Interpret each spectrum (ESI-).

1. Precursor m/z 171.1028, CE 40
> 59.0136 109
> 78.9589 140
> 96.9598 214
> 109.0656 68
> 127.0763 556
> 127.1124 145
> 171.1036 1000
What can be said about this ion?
The ion is C9H15O3-. (p = 0.99). tR 811 s.
Peak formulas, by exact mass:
- 59.0136 C2H3O2-
- 109.0656 C7H9O- (loss of C2H6O2)
- 127.0763 C7H11O2- (loss of C2H4O)
- 127.1124 C8H15O- (loss of CO2)
- 171.1036 precursor

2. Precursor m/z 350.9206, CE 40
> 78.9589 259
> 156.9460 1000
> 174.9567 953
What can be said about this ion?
Unassigned. tR 812 s.

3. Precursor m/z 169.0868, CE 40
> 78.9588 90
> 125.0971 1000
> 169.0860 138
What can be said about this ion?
C9H13O3-; most likely C9H14O3 as [M-H]-. No structure assigned. (p = 0.93). tR 812 s.
Peak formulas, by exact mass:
- 125.0971 C8H13O- (loss of CO2)
- 169.0860 precursor

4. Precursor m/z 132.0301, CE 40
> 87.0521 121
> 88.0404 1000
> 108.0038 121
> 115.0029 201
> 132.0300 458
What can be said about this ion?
The ion is C4H6NO4-. Likely class: Carboxylic acids and derivatives. (p = 1.00). tR 813 s.
Peak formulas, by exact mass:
- 88.0404 C3H6NO2- (loss of CO2)
- 115.0029 C4H3O4- (loss of NH3)
- 132.0300 precursor

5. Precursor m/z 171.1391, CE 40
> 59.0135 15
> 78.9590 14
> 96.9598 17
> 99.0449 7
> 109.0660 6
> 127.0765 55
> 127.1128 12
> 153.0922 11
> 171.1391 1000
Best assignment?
C10H19O2-; most likely C10H20O2 as [M-H]-. No structure assigned. (p = 0.97). tR 816 s.
Peak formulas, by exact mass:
- 59.0135 C2H3O2-
- 99.0449 C5H7O2- (loss of C5H12)
- 109.0660 C7H9O- (loss of C3H10O)
- 127.0765 C7H11O2- (loss of C3H8)
- 127.1128 C8H15O- (loss of C2H4O)
- 171.1391 precursor

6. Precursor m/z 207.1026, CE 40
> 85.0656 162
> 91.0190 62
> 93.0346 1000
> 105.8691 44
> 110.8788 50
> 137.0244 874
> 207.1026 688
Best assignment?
C12H15O3-; most likely C12H16O3 as [M-H]-. No structure assigned. Likely class: Benzene and substituted derivatives. (p = 1.00). tR 816 s.
Candidates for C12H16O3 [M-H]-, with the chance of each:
- Isoamyl salicylate, CC(C)CCOC(=O)c1ccccc1O, p=0.32
- Amyl salicylate, CCCCCOC(=O)c1ccccc1O, p=0.21
- 2-methylbutyl 2-hydroxybenzoate, CCC(C)COC(=O)c1ccccc1O, p=0.04
- not listed, p=0.43
Peak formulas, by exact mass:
- 85.0656 C5H9O-
- 93.0346 C6H5O-
- 137.0244 C7H5O3- (loss of C5H10)
- 207.1026 precursor

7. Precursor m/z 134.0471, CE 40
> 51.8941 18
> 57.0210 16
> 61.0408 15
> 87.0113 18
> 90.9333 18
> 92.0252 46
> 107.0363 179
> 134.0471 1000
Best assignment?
The ion is C5H4N5-. (p = 1.00). tR 817 s.
Peak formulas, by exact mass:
- 92.0252 C4H2N3- (loss of CH2N2)
- 107.0363 C4H3N4- (loss of HCN)
- 134.0471 precursor

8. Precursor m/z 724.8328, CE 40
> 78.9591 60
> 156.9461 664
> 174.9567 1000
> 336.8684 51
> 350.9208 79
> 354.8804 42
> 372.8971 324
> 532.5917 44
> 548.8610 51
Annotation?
No annotation. tR 817 s.

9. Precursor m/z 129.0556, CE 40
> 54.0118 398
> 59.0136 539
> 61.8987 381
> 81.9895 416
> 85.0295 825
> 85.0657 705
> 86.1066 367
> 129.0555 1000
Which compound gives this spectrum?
The ion is C6H9O3-. (p = 1.00). tR 817 s.
Peak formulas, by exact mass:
- 59.0136 C2H3O2- (loss of C4H6O)
- 85.0295 C4H5O2- (loss of C2H4O)
- 85.0657 C5H9O- (loss of CO2)
- 129.0555 precursor

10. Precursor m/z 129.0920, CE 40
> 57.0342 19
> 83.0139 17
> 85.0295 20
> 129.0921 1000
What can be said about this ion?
C7H13O2-; most likely C7H14O2 as [M-H]-. No structure assigned. Likely class: Fatty Acyls. (p = 0.98). tR 819 s.
Peak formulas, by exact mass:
- 57.0342 C3H5O- (loss of C4H8O)
- 85.0295 C4H5O2- (loss of C3H8)
- 129.0921 precursor

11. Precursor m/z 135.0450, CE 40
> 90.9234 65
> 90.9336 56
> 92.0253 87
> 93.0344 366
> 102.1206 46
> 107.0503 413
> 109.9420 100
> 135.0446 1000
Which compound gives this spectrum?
C8H7O2-; most likely C8H8O2 as [M-H]-. No structure assigned. Likely class: Benzene and substituted derivatives. (p = 0.99). tR 819 s.
Candidates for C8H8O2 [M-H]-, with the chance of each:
- Phenylacetic acid, O=C(O)Cc1ccccc1, p=0.14
- 2-Hydroxyacetophenone, O=C(CO)c1ccccc1, p=0.14
- 2'-Hydroxyacetophenone, CC(=O)c1ccccc1O, p=0.06
- 3-Hydroxyacetophenone, CC(=O)c1cccc(O)c1, p=0.04
- Methyl benzoate, COC(=O)c1ccccc1, p=0.03
- not listed, p=0.59
Peak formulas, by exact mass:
- 93.0344 C6H5O- (loss of C2H2O)
- 107.0503 C7H7O- (loss of CO)
- 135.0446 precursor

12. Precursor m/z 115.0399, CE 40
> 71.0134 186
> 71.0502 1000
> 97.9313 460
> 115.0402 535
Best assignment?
C5H7O3-; most likely C5H8O3 as [M-H]-. No structure assigned. (p = 0.98). tR 820 s.
Candidates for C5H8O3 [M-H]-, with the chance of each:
- Levulinic acid, CC(=O)CCC(=O)O, p=0.21
- 3-Oxopentanoic acid, CCC(=O)CC(=O)O, p=0.06
- 5-oxopentanoate, O=CCCCC(=O)O, p=0.05
- not listed, p=0.68
Peak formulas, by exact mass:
- 71.0134 C3H3O2- (loss of C2H4O)
- 71.0502 C4H7O- (loss of CO2)
- 115.0402 precursor

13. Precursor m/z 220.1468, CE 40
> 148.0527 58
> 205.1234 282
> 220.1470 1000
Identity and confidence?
No confident match or formula. tR 820 s.

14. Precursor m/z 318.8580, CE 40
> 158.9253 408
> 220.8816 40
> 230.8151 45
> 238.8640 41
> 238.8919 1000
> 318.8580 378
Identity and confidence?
No confident match or formula. tR 820 s.

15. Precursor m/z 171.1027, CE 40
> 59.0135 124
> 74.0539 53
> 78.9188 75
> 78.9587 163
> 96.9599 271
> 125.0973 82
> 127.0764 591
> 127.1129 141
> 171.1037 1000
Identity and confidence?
The ion is C9H15O3-. (p = 0.99). tR 822 s.
Peak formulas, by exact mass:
- 59.0135 C2H3O2-
- 125.0973 C8H13O- (loss of CH2O2)
- 127.0764 C7H11O2- (loss of C2H4O)
- 127.1129 C8H15O- (loss of CO2)
- 171.1037 precursor

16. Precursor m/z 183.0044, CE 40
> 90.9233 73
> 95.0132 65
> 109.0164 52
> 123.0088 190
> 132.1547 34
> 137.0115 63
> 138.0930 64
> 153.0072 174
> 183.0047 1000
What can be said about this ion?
[M-H]- of 2,4-Dinitrophenol (C6H4N2O5); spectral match. O=[N+]([O-])c1ccc(O)c([N+](=O)[O-])c1. (Benzenoids / Phenols). tR 823 s.
Peak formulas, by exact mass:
- 95.0132 C5H3O2- (loss of CN2O3)
- 109.0164 C5H3NO2-•
- 183.0047 precursor

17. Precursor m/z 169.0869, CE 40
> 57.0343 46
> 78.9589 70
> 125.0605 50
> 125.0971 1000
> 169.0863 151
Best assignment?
C9H13O3-; most likely C9H14O3 as [M-H]-. No structure assigned. (p = 0.93). tR 824 s.
Peak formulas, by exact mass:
- 57.0343 C3H5O-
- 125.0605 C7H9O2- (loss of C2H4O)
- 125.0971 C8H13O- (loss of CO2)
- 169.0863 precursor

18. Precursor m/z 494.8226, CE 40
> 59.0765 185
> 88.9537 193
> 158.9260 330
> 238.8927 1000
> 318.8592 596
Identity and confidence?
Unknown. tR 825 s.

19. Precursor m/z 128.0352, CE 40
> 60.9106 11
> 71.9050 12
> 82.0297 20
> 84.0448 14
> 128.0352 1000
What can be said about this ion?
The ion is C5H6NO3-. (p = 1.00). tR 827 s.
Peak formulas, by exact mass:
- 82.0297 C4H4NO- (loss of CH2O2)
- 84.0448 C4H6NO- (loss of CO2)
- 128.0352 precursor

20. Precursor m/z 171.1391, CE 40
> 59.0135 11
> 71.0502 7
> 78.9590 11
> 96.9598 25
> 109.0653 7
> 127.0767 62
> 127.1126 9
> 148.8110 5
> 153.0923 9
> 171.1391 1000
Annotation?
C10H19O2-; most likely C10H20O2 as [M-H]-. No structure assigned. (p = 0.97). tR 827 s.
Peak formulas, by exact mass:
- 59.0135 C2H3O2-
- 71.0502 C4H7O-
- 109.0653 C7H9O- (loss of C3H10O)
- 127.0767 C7H11O2- (loss of C3H8)
- 127.1126 C8H15O- (loss of C2H4O)
- 171.1391 precursor

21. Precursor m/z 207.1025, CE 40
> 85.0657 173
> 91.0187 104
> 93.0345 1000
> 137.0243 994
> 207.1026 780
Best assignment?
C12H15O3-; most likely C12H16O3 as [M-H]-. No structure assigned. Likely class: Benzene and substituted derivatives. (p = 1.00). tR 827 s.
Candidates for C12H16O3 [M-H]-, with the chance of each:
- Isoamyl salicylate, CC(C)CCOC(=O)c1ccccc1O, p=0.32
- Amyl salicylate, CCCCCOC(=O)c1ccccc1O, p=0.21
- 2-methylbutyl 2-hydroxybenzoate, CCC(C)COC(=O)c1ccccc1O, p=0.04
- not listed, p=0.43
Peak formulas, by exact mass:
- 85.0657 C5H9O-
- 93.0345 C6H5O-
- 137.0243 C7H5O3- (loss of C5H10)
- 207.1026 precursor

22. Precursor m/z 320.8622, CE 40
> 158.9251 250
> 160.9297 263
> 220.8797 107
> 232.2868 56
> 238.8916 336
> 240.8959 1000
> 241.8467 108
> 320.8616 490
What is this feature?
Not annotated. tR 827 s.

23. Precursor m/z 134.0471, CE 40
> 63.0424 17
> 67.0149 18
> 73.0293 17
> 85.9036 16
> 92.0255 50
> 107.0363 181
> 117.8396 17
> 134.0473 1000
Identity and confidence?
The ion is C5H4N5-. (p = 1.00). tR 828 s.
Peak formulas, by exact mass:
- 92.0255 C4H2N3- (loss of CH2N2)
- 107.0363 C4H3N4- (loss of HCN)
- 134.0473 precursor

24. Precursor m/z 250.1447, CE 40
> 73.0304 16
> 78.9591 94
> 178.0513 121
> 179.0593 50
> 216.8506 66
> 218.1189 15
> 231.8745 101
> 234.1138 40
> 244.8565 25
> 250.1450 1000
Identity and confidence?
No confident match or formula. tR 829 s.

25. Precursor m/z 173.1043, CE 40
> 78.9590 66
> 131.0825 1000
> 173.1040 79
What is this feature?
C6H13N4O2-; most likely C6H14N4O2 as [M-H]-. No structure assigned. Likely class: Carboxylic acids and derivatives. (p = 1.00). tR 829 s.
Candidates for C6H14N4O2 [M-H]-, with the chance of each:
- Arginine, NC(N)=NCCCC(N)C(=O)O, p=0.17
- 3-amino-5-(diaminomethylideneamino)pentanoic acid, N=C(N)NCCC(N)CC(=O)O, p=0.03
- not listed, p=0.80
Peak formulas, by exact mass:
- 131.0825 C5H11N2O2- (loss of CH2N2)
- 173.1040 precursor

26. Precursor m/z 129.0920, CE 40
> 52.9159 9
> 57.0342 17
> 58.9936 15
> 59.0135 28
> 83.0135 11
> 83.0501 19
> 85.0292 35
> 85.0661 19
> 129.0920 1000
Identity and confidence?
C7H13O2-; most likely C7H14O2 as [M-H]-. No structure assigned. Likely class: Fatty Acyls. (p = 0.94). tR 829 s.
Peak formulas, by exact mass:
- 57.0342 C3H5O- (loss of C4H8O)
- 59.0135 C2H3O2- (loss of C5H10)
- 83.0501 C5H7O- (loss of C2H6O)
- 85.0292 C4H5O2- (loss of C3H8)
- 85.0661 C5H9O- (loss of C2H4O)
- 129.0920 precursor

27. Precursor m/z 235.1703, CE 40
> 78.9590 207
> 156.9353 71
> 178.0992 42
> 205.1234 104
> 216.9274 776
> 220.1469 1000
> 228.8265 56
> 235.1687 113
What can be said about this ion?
C15H23O2-; most likely C15H24O2 as [M-H]-. No structure assigned. (p = 1.00). tR 829 s.
Candidates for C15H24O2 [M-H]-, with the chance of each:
- 2,6-di-tert-butyl-4-methoxyphenol, COc1cc(C(C)(C)C)c(O)c(C(C)(C)C)c1, p=0.41
- 2,5-Di-tert-butyl-4-methoxyphenol, COc1cc(C(C)(C)C)c(O)cc1C(C)(C)C, p=0.17
- not listed, p=0.42
Peak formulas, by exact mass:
- 205.1234 C13H17O2- (loss of C2H6)
- 220.1469 C14H20O2-•
- 235.1687 precursor

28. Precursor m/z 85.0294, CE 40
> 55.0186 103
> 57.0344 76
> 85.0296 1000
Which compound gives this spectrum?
C4H5O2-; most likely C4H6O2 as [M-H]-. No structure assigned. (p = 0.99). tR 830 s.
Candidates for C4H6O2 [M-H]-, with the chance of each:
- Methacrylic acid, C=C(C)C(=O)O, p=0.33
- Crotonic acid, CC=CC(=O)O, p=0.14
- not listed, p=0.53
Peak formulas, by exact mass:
- 55.0186 C3H3O- (loss of CH2O)
- 57.0344 C3H5O- (loss of CO)
- 85.0296 precursor

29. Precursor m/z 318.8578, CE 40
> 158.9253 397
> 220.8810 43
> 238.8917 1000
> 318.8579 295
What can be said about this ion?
Unassigned. tR 831 s.

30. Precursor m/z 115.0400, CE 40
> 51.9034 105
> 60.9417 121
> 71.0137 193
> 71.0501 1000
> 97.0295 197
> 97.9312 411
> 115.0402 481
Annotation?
C5H7O3-; most likely C5H8O3 as [M-H]-. No structure assigned. (p = 0.94). tR 831 s.
Candidates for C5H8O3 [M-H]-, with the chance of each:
- 3-hydroxycyclobutane-1-carboxylic acid, O=C(O)C1CC(O)C1, p=0.18
- 4-hydroxypent-2-enoic acid, CC(O)C=CC(=O)O, p=0.15
- 2-hydroxycyclobutane-1-carboxylic acid, O=C(O)C1CCC1O, p=0.06
- 5-oxopentanoate, O=CCCCC(=O)O, p=0.04
- 4-methyloxetane-2-carboxylic acid, CC1CC(C(=O)O)O1, p=0.03
- not listed, p=0.54
Peak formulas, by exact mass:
- 71.0137 C3H3O2- (loss of C2H4O)
- 71.0501 C4H7O- (loss of CO2)
- 97.0295 C5H5O2- (loss of H2O)
- 115.0402 precursor

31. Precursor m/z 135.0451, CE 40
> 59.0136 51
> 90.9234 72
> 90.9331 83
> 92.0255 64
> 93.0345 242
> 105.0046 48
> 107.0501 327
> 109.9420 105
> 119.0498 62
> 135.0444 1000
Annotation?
C8H7O2-; most likely C8H8O2 as [M-H]-. No structure assigned. (p = 0.97). tR 832 s.
Candidates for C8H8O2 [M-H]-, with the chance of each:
- Phenylacetic acid, O=C(O)Cc1ccccc1, p=0.14
- 2-Hydroxyacetophenone, O=C(CO)c1ccccc1, p=0.14
- 2'-Hydroxyacetophenone, CC(=O)c1ccccc1O, p=0.06
- 3-Hydroxyacetophenone, CC(=O)c1cccc(O)c1, p=0.04
- Methyl benzoate, COC(=O)c1ccccc1, p=0.03
- not listed, p=0.59
Peak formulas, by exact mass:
- 59.0136 C2H3O2- (loss of C6H4)
- 93.0345 C6H5O- (loss of C2H2O)
- 107.0501 C7H7O- (loss of CO)
- 135.0444 precursor

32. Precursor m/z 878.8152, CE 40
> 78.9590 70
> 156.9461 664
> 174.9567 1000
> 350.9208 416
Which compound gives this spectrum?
No annotation. tR 833 s.

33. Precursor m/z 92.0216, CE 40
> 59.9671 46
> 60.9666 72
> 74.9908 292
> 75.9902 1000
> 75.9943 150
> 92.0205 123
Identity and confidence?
Unassigned. tR 833 s.

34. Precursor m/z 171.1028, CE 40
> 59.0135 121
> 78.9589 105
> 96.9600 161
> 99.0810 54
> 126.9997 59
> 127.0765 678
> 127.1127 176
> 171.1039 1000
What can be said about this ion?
The ion is C9H15O3-. (p = 0.99). tR 834 s.
Peak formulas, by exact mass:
- 59.0135 C2H3O2-
- 99.0810 C6H11O- (loss of C3H4O2)
- 127.0765 C7H11O2- (loss of C2H4O)
- 127.1127 C8H15O- (loss of CO2)
- 171.1039 precursor

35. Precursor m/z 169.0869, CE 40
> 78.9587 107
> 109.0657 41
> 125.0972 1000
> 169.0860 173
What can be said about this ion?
C9H13O3-; most likely C9H14O3 as [M-H]-. No structure assigned. (p = 0.93). tR 835 s.
Peak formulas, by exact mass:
- 109.0657 C7H9O- (loss of C2H4O2)
- 125.0972 C8H13O- (loss of CO2)
- 169.0860 precursor

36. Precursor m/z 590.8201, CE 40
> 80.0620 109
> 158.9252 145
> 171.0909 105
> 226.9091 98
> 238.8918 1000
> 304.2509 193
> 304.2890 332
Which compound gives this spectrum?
Unassigned. tR 836 s.

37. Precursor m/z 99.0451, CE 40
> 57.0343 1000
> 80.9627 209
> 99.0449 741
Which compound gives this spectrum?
C5H7O2-; most likely C5H8O2 as [M-H]-. No structure assigned. (p = 0.97). tR 837 s.
Candidates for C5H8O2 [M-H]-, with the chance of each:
- penta-1,4-diene-2,4-diol, C=C(O)CC(=C)O, p=0.30
- not listed, p=0.70
Peak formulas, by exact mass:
- 57.0343 C3H5O- (loss of C2H2O)
- 99.0449 precursor

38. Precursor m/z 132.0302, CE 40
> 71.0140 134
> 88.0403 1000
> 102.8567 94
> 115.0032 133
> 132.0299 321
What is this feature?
The ion is C4H6NO4-. Likely class: Carboxylic acids and derivatives. (p = 1.00). tR 837 s.
Peak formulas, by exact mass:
- 71.0140 C3H3O2- (loss of CH3NO2)
- 88.0403 C3H6NO2- (loss of CO2)
- 115.0032 C4H3O4- (loss of NH3)
- 132.0299 precursor

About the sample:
Instrument: Thermo Q Exactive HF-X Orbitrap
Sample metadata: method: data-dependent MS/MS, negative mode; run type: pooled QC; chromatography: HILIC; SeQuant ZIC- pHILIC (150 x 2.1mm,5um); material: Brain
Project: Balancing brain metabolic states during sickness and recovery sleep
